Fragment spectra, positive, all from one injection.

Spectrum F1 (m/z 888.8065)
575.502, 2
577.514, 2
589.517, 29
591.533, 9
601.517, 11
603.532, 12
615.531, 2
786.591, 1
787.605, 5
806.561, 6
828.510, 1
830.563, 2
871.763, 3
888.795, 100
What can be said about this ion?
Likely formula C56H102O6 ([M+NH4]+, ion C56H106NO6+). Estimated probability 0.96. It comes off at 14.5 min.
Assigned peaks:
575.502: C37H67O4+
589.517: C38H69O4+
591.533: C38H71O4+
601.517: C39H69O4+
603.532: C39H71O4+
888.795: C56H106NO6+ precursor

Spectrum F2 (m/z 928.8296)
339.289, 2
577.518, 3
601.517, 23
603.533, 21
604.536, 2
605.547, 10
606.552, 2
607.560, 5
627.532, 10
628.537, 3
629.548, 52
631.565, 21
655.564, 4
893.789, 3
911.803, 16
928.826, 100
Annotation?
triacylglycerol; TG 56:4; C59H106O6; [M+NH4]+. It comes off at 11.6 min.
Assigned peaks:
577.518: C37H69O4+
601.517: C39H69O4+
603.533: C39H71O4+
605.547: C39H73O4+
627.532: C41H71O4+
629.548: C41H73O4+
631.565: C41H75O4+
655.564: C43H75O4+
911.803: C59H107O6+ loss of NH3
928.826: C59H110NO6+ precursor

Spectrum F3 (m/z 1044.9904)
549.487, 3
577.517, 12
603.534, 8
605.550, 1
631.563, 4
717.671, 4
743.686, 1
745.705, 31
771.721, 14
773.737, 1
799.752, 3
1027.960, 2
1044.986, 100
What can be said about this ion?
Best ion formula, uncertain: C67H130NO6+. It comes off at 12.1 min.
Assigned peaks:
577.517: C37H69O4+
603.534: C39H71O4+
631.563: C41H75O4+
745.705: C49H93O4+
771.721: C51H95O4+
799.752: C53H99O4+
1027.960: C67H127O6+ loss of NH3
1044.986: C67H130NO6+ precursor

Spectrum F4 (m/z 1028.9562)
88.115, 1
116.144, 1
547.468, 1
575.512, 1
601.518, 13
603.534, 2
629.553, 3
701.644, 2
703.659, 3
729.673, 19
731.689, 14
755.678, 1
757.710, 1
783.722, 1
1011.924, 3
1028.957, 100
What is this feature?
Likely formula C66H122O6 ([M+NH4]+, ion C66H126NO6+). Estimated probability 0.99. It comes off at 11.7 min.
Assigned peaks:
601.518: C39H69O4+
603.534: C39H71O4+
629.553: C41H73O4+
701.644: C46H85O4+
703.659: C46H87O4+
729.673: C48H89O4+
731.689: C48H91O4+
757.710: C50H93O4+
1028.957: C66H126NO6+ precursor

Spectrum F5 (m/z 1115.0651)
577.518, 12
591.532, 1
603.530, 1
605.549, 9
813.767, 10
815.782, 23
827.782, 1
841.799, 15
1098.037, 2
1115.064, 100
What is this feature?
Likely formula C72H136O6 ([M+NH4]+, ion C72H140NO6+). Class: Glycerolipids. Estimated probability 0.99. It comes off at 13.1 min.
Assigned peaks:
813.767: C54H101O4+
815.782: C54H103O4+
827.782: C55H103O4+
841.799: C56H105O4+
1098.037: C72H137O6+ loss of NH3
1115.064: C72H140NO6+ precursor

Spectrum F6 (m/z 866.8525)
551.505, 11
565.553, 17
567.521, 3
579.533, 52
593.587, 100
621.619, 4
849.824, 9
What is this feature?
Best ion formula, uncertain: C55H112NO5+. It comes off at 11.4 min.
Assigned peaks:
565.553: C37H73O3+
593.587: C39H77O3+
621.619: C41H81O3+
849.824: C55H109O5+ loss of NH3

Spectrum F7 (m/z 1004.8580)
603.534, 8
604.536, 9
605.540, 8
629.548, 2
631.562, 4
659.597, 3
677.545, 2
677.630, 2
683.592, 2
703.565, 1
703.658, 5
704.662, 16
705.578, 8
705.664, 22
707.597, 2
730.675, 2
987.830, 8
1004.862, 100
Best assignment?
Level 4: C65H114NO6+. It comes off at 11.6 min.
Assigned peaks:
603.534: C39H71O4+
605.540: C38H71NO4+•
629.548: C41H73O4+
659.597: C43H79O4+
703.565: C47H75O4+
703.658: C46H87O4+
705.578: C47H77O4+
707.597: C47H79O4+
730.675: C47H88NO4+
1004.862: C65H114NO6+ precursor

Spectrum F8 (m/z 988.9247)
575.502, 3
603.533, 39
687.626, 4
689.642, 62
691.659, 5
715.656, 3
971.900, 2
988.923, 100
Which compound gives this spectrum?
Level 3: TG 60:2 | C63H118O6 | [M+NH4]+. Sum composition; the individual chains are not resolved. It comes off at 11.5 min.
Assigned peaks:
575.502: C37H67O4+
603.533: C39H71O4+
687.626: C45H83O4+
689.642: C45H85O4+
691.659: C45H87O4+
715.656: C47H87O4+
988.923: C63H122NO6+ precursor

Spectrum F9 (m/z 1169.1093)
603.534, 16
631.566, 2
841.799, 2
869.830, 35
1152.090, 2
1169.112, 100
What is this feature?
Likely formula C76H142O6 ([M+NH4]+, ion C76H146NO6+). Class: Glycerolipids. Estimated probability 0.92. It comes off at 13.6 min.
Assigned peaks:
841.799: C56H105O4+
869.830: C58H109O4+
1152.090: C76H143O6+ loss of NH3
1169.112: C76H146NO6+ precursor

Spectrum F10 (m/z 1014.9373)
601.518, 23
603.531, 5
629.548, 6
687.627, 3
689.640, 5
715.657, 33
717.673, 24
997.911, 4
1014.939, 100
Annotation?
Level 3: TG 62:3 | C65H120O6 | [M+NH4]+. Sum composition; the individual chains are not resolved. It comes off at 11.5 min.
Assigned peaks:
601.518: C39H69O4+
629.548: C41H73O4+
687.627: C45H83O4+
715.657: C47H87O4+
717.673: C47H89O4+
997.911: C65H121O6+ loss of NH3
1014.939: C65H124NO6+ precursor

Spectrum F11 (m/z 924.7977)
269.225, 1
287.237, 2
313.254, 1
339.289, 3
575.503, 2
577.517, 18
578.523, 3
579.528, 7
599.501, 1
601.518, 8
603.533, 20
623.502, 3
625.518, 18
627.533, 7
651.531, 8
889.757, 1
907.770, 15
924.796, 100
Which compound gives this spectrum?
Level 3: TG 56:6 | C59H102O6 | [M+NH4]+. It comes off at 11.3 min.
Assigned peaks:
269.225: C20H29+
287.237: C20H31O+
313.254: C22H33O+
339.289: C21H39O3+
575.503: C37H67O4+
577.517: C37H69O4+
599.501: C39H67O4+
601.518: C39H69O4+
603.533: C39H71O4+
623.502: C41H67O4+
625.518: C41H69O4+
627.533: C41H71O4+
924.796: C59H106NO6+ precursor

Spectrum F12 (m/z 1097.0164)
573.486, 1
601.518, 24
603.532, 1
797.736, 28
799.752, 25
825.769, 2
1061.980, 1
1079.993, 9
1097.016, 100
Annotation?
Likely formula C71H130O6 ([M+NH4]+, ion C71H134NO6+). Estimated probability 0.98. It comes off at 12.2 min.
Assigned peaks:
797.736: C53H97O4+
799.752: C53H99O4+
825.769: C55H101O4+
1079.993: C71H131O6+ loss of NH3
1097.016: C71H134NO6+ precursor

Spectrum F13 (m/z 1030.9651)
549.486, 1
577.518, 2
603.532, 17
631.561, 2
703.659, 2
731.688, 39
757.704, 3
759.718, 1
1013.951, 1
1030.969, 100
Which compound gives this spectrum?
Best ion formula, uncertain: C66H128NO6+. It comes off at 11.9 min.
Assigned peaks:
577.518: C37H69O4+
603.532: C39H71O4+
703.659: C46H87O4+
731.688: C48H91O4+
757.704: C50H93O4+
1030.969: C66H128NO6+ precursor

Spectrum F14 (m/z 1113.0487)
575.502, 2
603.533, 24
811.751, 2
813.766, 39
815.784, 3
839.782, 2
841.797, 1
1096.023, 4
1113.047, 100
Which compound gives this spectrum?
Likely formula C72H134O6 ([M+NH4]+, ion C72H138NO6+). Class: Glycerolipids. Estimated probability 0.99. It comes off at 12.7 min.
Assigned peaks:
813.766: C54H101O4+
815.784: C54H103O4+
839.782: C56H103O4+
1096.023: C72H135O6+ loss of NH3
1113.047: C72H138NO6+ precursor

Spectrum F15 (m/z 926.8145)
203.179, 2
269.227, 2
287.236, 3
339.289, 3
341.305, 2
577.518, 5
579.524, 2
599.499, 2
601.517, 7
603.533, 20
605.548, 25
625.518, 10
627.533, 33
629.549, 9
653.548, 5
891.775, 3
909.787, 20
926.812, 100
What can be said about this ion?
Level 3: TG 56:5 | C59H104O6 | [M+NH4]+. It comes off at 11.5 min.
Assigned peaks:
203.179: C15H23+
269.227: C20H29+
287.236: C20H31O+
339.289: C21H39O3+
341.305: C21H41O3+
577.518: C37H69O4+
601.517: C39H69O4+
603.533: C39H71O4+
605.548: C39H73O4+
625.518: C41H69O4+
627.533: C41H71O4+
629.549: C41H73O4+
653.548: C43H73O4+
891.775: C59H103O5+ loss of H2O + NH3
909.787: C59H105O6+ loss of NH3
926.812: C59H108NO6+ precursor

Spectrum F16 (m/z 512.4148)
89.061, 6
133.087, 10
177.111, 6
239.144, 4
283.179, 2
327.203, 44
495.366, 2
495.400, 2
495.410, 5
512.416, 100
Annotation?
Likely formula C26H54O8 ([M+NH4]+, ion C26H58NO8+). Class: Organooxygen compounds. Estimated probability 0.94. It comes off at 11.5 min.
Ranked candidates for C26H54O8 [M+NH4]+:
0.14 Dodecylheptaglycol, CCCCCCCCCCCCOCCOCCOCCOCCOCCOCCOCCO
0.07 CCCCCCCCCCC(C)OCCOCCOCCOCCOCCOCCOCCO (in silico)
0.06 CCCCCCCC(CCCC)OCCOCCOCCOCCOCCOCCOCCO
0.73 something else
Assigned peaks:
89.061: C4H9O2+
133.087: C6H13O3+
327.203: C14H31O8+
512.416: C26H58NO8+ precursor

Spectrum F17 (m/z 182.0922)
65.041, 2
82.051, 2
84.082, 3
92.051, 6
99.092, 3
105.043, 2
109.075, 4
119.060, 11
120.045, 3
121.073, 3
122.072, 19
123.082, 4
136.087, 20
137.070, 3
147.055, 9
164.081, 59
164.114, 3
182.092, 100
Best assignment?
Likely formula C8H11N3O2 ([M+H]+, ion C8H12N3O2+). Estimated probability 0.91. It comes off at 17.9 min.
Assigned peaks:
84.082: C5H10N+ loss of C3H2N2O2
99.092: C5H11N2+ loss of C3HNO2
119.060: C7H7N2+ loss of CH5NO2
120.045: C7H6NO+ loss of CH6N2O
136.087: C7H10N3+ loss of CH2O2
137.070: C7H9N2O+ loss of CH3NO
147.055: C8H7N2O+ loss of H2O + NH3
164.081: C8H10N3O+ loss of H2O
182.092: C8H12N3O2+ precursor

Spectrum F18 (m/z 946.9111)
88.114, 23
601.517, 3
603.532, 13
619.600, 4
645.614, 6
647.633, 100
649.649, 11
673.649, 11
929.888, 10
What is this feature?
Best ion formula, uncertain: C61H120NO5+. It comes off at 11.7 min.
Assigned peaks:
647.633: C43H83O3+
649.649: C43H85O3+
673.649: C45H85O3+
929.888: C61H117O5+ loss of NH3

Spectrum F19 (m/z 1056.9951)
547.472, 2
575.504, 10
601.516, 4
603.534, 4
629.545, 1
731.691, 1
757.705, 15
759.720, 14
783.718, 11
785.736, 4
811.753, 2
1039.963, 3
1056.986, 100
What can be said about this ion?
Best ion formula, uncertain: C68H130NO6+. It comes off at 12.0 min.
Assigned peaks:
601.516: C39H69O4+
603.534: C39H71O4+
757.705: C50H93O4+
759.720: C50H95O4+
785.736: C52H97O4+
811.753: C54H99O4+
1039.963: C68H127O6+ loss of NH3
1056.986: C68H130NO6+ precursor

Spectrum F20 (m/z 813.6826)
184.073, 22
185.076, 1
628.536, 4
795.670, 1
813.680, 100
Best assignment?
SM 42:2;O2, C47H93N2O6P, [M+H]+; sphingomyelin by its class-specific fragments. Only the total of carbons and double bonds is known. It comes off at 15.6 min.
Assigned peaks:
184.073: C5H15NO4P+
813.680: C47H94N2O6P+ precursor

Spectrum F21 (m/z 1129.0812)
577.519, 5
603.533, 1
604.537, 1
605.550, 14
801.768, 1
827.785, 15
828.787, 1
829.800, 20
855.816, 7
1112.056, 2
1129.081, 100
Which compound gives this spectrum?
Likely formula C73H138O6 ([M+NH4]+, ion C73H142NO6+). Class: Glycerolipids. Estimated probability 0.99. It comes off at 13.3 min.
Assigned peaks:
801.768: C53H101O4+
827.785: C55H103O4+
829.800: C55H105O4+
855.816: C57H107O4+
1112.056: C73H139O6+ loss of NH3
1129.081: C73H142NO6+ precursor

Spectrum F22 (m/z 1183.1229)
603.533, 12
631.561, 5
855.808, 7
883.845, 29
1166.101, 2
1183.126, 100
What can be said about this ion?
The ion is C77H148NO6+. Class: Glycerolipids. Estimated probability 1.00. It comes off at 13.9 min.
Assigned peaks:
855.808: C56H105NO4+•
883.845: C59H111O4+
1166.101: C77H145O6+ loss of NH3
1183.126: C77H148NO6+ precursor

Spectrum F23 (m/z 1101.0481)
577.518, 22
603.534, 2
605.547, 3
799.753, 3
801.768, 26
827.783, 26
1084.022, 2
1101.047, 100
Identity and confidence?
Best ion formula, uncertain: C71H138NO6+. It comes off at 12.9 min.
Assigned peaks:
799.753: C53H99O4+
801.768: C53H101O4+
827.783: C55H103O4+
1084.022: C71H135O6+ loss of NH3
1101.047: C71H138NO6+ precursor

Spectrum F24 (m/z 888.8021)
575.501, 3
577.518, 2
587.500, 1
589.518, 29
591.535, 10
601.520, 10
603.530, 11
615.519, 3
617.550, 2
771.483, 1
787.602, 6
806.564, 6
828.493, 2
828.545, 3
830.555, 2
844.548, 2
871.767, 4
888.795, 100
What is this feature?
Level 3: TG 53:3 | C56H102O6 | [M+NH4]+. Only the total of carbons and double bonds is known. It comes off at 14.9 min.
Assigned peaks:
575.501: C37H67O4+
577.518: C37H69O4+
587.500: C38H67O4+
589.518: C38H69O4+
591.535: C38H71O4+
601.520: C39H69O4+
617.550: C40H73O4+
888.795: C56H106NO6+ precursor

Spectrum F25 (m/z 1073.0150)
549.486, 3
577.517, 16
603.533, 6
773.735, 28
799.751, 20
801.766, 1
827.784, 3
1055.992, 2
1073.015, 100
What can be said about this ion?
Best ion formula, uncertain: C69H134NO6+. It comes off at 12.5 min.
Assigned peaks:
603.533: C39H71O4+
773.735: C51H97O4+
799.751: C53H99O4+
801.766: C53H101O4+
827.784: C55H103O4+
1055.992: C69H131O6+ loss of NH3
1073.015: C69H134NO6+ precursor

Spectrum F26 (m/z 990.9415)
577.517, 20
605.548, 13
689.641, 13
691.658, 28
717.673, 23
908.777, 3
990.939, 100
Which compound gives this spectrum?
Lipid: TG 60:1 (C63H120O6, [M+NH4]+). Only the total of carbons and double bonds is known. It comes off at 11.8 min.
Assigned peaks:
577.517: C37H69O4+
605.548: C39H73O4+
689.641: C45H85O4+
691.658: C45H87O4+
717.673: C47H89O4+
990.939: C63H124NO6+ precursor

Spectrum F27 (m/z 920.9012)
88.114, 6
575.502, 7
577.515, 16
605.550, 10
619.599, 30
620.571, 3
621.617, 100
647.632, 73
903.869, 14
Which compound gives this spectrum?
The ion is C59H118NO5+. Class: Glycerolipids. Estimated probability 0.99. It comes off at 11.7 min.
Assigned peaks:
619.599: C41H79O3+
621.617: C41H81O3+
647.632: C43H83O3+
903.869: C59H115O5+ loss of NH3

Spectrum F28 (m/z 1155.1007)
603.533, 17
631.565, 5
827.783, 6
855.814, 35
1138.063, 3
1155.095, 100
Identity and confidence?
Likely formula C75H140O6 ([M+NH4]+, ion C75H144NO6+). Class: Glycerolipids. Estimated probability 0.97. It comes off at 13.3 min.
Assigned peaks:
827.783: C55H103O4+
855.814: C57H107O4+
1155.095: C75H144NO6+ precursor

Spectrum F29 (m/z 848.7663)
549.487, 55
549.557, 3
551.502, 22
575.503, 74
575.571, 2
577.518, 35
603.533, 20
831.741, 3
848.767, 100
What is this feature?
Lipid: TG 50:2 (C53H98O6, [M+NH4]+). Sum composition; the individual chains are not resolved. It comes off at 11.4 min.
Assigned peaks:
549.487: C35H65O4+
551.502: C35H67O4+
575.503: C37H67O4+
577.518: C37H69O4+
603.533: C39H71O4+
831.741: C53H99O6+ loss of NH3
848.767: C53H102NO6+ precursor

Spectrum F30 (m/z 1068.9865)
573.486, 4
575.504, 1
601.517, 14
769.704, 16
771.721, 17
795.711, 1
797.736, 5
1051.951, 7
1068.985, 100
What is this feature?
Likely formula C69H126O6 ([M+NH4]+, ion C69H130NO6+). Class: Glycerolipids. Estimated probability 0.98. It comes off at 11.9 min.
Assigned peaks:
601.517: C39H69O4+
769.704: C51H93O4+
771.721: C51H95O4+
797.736: C53H97O4+
1068.985: C69H130NO6+ precursor

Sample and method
Source: Mus musculus
This injection: genotype: Bmal1 knockdown (shBmal1 adenovirus); material: liver tissue (pooled); method: positive mode; treatment: 5% ethanol diet, 10 days
Title: Metabolomics Workbench ST000674 - GNPS - Bmal1-ethanol based diet and liver injury
Keywords: Metabolomics Workbench, ST000674, MS analysis
